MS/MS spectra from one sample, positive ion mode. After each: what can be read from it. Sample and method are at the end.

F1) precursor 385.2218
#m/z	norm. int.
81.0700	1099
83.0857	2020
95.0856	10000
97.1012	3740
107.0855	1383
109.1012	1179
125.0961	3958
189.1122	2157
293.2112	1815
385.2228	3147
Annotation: Level 4: C20H33O7+. RT = 5.3 min.
Peak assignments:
81.0700 C6H9+
83.0857 C6H11+
95.0856 C7H11+
97.1012 C7H13+
107.0855 C8H11+
109.1012 C8H13+
189.1122 C9H17O4+
293.2112 C18H29O3+
385.2228 C20H33O7+ (precursor)

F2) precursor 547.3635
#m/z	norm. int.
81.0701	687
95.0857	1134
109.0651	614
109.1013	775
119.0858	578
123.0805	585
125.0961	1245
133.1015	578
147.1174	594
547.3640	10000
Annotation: Ion formula probably C32H51O7+. (p = 0.83). RT = 5.7 min.
Peak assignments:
81.0701 C6H9+
95.0857 C7H11+
109.0651 C7H9O+
109.1013 C8H13+
119.0858 C9H11+
147.1174 C11H15+
547.3640 C32H51O7+ (precursor)

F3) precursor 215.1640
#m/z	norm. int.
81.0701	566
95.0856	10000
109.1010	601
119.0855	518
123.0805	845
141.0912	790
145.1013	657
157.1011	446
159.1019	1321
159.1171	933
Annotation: Likely formula C12H22O3 ([M+H]+, ion C12H23O3+). (p = 0.96). RT = 5.8 min.
Chance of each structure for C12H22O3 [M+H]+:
butyl 8-oxooctanoate, CCCCOC(=O)CCCCCCC=O: 0.07
butyl 7-oxooctanoate, CCCCOC(=O)CCCCCC(C)=O: 0.03
none of these: 0.90
Peak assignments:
81.0701 C6H9+
95.0856 C7H11+
109.1010 C8H13+
119.0855 C9H11+
141.0912 C8H13O2+
145.1013 C11H13+
159.1019 C8H15O3+

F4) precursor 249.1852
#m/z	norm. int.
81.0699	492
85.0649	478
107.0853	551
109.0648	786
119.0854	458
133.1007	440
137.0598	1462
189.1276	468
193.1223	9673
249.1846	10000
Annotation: Ion formula C16H25O2+; adduct and structure open. (p = 1.00). RT = 5.9 min.
Peak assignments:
81.0699 C6H9+
85.0649 C5H9O+
107.0853 C8H11+
109.0648 C7H9O+
119.0854 C9H11+
137.0598 C8H9O2+
189.1276 C13H17O+
193.1223 C12H17O2+
249.1846 C16H25O2+ (precursor)

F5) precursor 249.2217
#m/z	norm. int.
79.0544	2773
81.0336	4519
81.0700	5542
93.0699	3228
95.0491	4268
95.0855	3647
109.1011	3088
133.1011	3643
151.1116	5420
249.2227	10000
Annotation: Ion formula C17H29O+; adduct and structure open. (p = 0.98). RT = 6.1 min.
Peak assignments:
79.0544 C6H7+
81.0336 C5H5O+
81.0700 C6H9+
93.0699 C7H9+
95.0491 C6H7O+
95.0855 C7H11+
109.1011 C8H13+
151.1116 C10H15O+
249.2227 C17H29O+ (precursor)

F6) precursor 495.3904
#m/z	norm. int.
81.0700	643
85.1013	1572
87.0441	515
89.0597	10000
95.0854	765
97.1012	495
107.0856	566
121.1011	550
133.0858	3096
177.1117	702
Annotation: Ion formula C26H55O8+; adduct and structure open. Likely class: Organooxygen compounds. (p = 0.99). RT = 6.6 min.
Peak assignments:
81.0700 C6H9+
85.1013 C6H13+
87.0441 C4H7O2+
89.0597 C4H9O2+
95.0854 C7H11+
97.1012 C7H13+
107.0856 C8H11+
177.1117 C8H17O4+

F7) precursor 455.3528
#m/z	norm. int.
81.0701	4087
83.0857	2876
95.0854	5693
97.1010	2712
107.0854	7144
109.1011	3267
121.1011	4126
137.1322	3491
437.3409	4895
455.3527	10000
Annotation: Ion formula C30H47O3+; adduct and structure open. (p = 1.00). RT = 6.7 min.
Peak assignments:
81.0701 C6H9+
83.0857 C6H11+
95.0854 C7H11+
97.1010 C7H13+
107.0854 C8H11+
109.1011 C8H13+
137.1322 C10H17+
437.3409 C30H45O2+
455.3527 C30H47O3+ (precursor)

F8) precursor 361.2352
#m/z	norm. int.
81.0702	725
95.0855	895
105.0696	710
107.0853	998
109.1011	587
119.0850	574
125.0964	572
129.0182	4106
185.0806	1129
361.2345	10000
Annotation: Likely formula C20H34O4 ([M+Na]+, ion C20H34NaO4+). (p = 0.99). RT = 6.8 min.
Chance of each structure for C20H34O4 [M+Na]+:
aphidicolin, CC1(CO)C(O)CCC2(C)C1CCC1CC3CC12CCC3(O)CO: 0.48
CC1CCC2C(C)(CO)C(O)CCC2(C)C12CCC1(CCOC1)O2: 0.10
Kirenol, CC1(C(O)CO)C=C2CCC3C(C)(CO)CC(O)CC3(C)C2CC1: 0.07
CC1=CCC(C(C)C)C2C1C1CC(C)(O)C(O)CCC(C)(O)C2O1: 0.03
none of these: 0.32
Peak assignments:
81.0702 C6H9+
95.0855 C7H11+
105.0696 C8H9+
107.0853 C8H11+
109.1011 C8H13+
119.0850 C9H11+
129.0182 C5H5O4+
185.0806 C9H13O4+
361.2345 C20H34NaO4+ (precursor)

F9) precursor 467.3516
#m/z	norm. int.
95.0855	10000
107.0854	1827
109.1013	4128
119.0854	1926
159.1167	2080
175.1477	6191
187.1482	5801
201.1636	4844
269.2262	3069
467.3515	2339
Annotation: Level 3: related to the [M+H]+ ion of methyl betulonate, C=C(C)C1CCC2(C(=O)OC)CCC3(C)C(CCC4C5(C)CCC(=O)C(C)(C)C5CCC43C)C12, with -H2 (-2.0157 Da). (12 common, 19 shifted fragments) That gives C31H46O3 ([M+H]+). The scaffold is a hypothesis. RT = 7.9 min.
Peak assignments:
95.0855 C7H11+
107.0854 C8H11+
109.1013 C8H13+
119.0854 C9H11+
159.1167 C12H15+
175.1477 C13H19+
187.1482 C14H19+
201.1636 C15H21+
467.3515 C31H47O3+ (precursor)

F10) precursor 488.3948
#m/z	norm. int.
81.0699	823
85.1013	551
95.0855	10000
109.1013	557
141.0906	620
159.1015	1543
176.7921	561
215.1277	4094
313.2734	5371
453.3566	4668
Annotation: Ion formula C27H54NO6+; adduct and structure open. Likely class: Glycerolipids. (p = 0.99). RT = 8.0 min.
Peak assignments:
81.0699 C6H9+
85.1013 C6H13+
95.0855 C7H11+
109.1013 C8H13+
141.0906 C8H13O2+
159.1015 C8H15O3+
215.1277 C11H19O4+
313.2734 C19H37O3+
453.3566 C27H49O5+

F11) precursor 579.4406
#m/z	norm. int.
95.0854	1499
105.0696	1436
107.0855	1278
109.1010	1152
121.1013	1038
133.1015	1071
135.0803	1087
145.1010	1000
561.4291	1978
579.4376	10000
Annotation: Ion formula C38H59O4+; adduct and structure open. (p = 0.98). RT = 8.2 min.
Peak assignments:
95.0854 C7H11+
105.0696 C8H9+
107.0855 C8H11+
109.1010 C8H13+
145.1010 C11H13+
561.4291 C38H57O3+
579.4376 C38H59O4+ (precursor)

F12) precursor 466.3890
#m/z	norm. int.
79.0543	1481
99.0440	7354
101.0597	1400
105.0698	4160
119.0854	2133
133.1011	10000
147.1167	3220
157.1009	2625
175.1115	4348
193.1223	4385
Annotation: Likely formula C28H48O4 ([M+NH4]+, ion C28H52NO4+). (p = 0.93). RT = 8.6 min.
Peak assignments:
79.0543 C6H7+
99.0440 C5H7O2+
101.0597 C5H9O2+
105.0698 C8H9+
119.0854 C9H11+
147.1167 C11H15+
157.1009 C12H13+
175.1115 C12H15O+
193.1223 C12H17O2+

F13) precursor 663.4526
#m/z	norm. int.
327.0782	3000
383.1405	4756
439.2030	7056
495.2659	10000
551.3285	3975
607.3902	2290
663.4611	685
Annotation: Ion formula C42H64O4P+; adduct and structure open. Likely class: Organic phosphoric acids and derivatives. (p = 0.99). RT = 8.6 min.
Peak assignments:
327.0782 C18H16O4P+
383.1405 C22H24O4P+
439.2030 C26H32O4P+
495.2659 C30H40O4P+
551.3285 C34H48O4P+
607.3902 C38H56O4P+
663.4611 C42H64O4P+ (precursor)

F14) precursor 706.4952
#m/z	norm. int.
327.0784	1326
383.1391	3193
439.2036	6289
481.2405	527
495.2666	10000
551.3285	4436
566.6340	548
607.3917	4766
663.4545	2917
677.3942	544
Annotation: Unknown. RT = 8.6 min

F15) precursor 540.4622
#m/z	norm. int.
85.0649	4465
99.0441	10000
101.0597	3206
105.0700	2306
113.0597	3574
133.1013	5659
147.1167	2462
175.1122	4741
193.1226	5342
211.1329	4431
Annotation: Ion formula probably C32H62NO5+. (p = 0.58). RT = 8.9 min.
Peak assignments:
85.0649 C5H9O+
99.0441 C5H7O2+
101.0597 C5H9O2+
105.0700 C8H9+
113.0597 C6H9O2+
147.1167 C11H15+
175.1122 C12H15O+
193.1226 C12H17O2+
211.1329 C12H19O3+

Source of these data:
Species named by the depositors: Homo sapiens
MS platform: Q Exactive
Preparation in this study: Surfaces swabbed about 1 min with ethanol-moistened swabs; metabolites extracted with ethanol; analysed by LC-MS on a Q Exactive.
Extract: ethanol
Setting: house
Material: surface swab
Title: Homechem LCMS data
MassIVE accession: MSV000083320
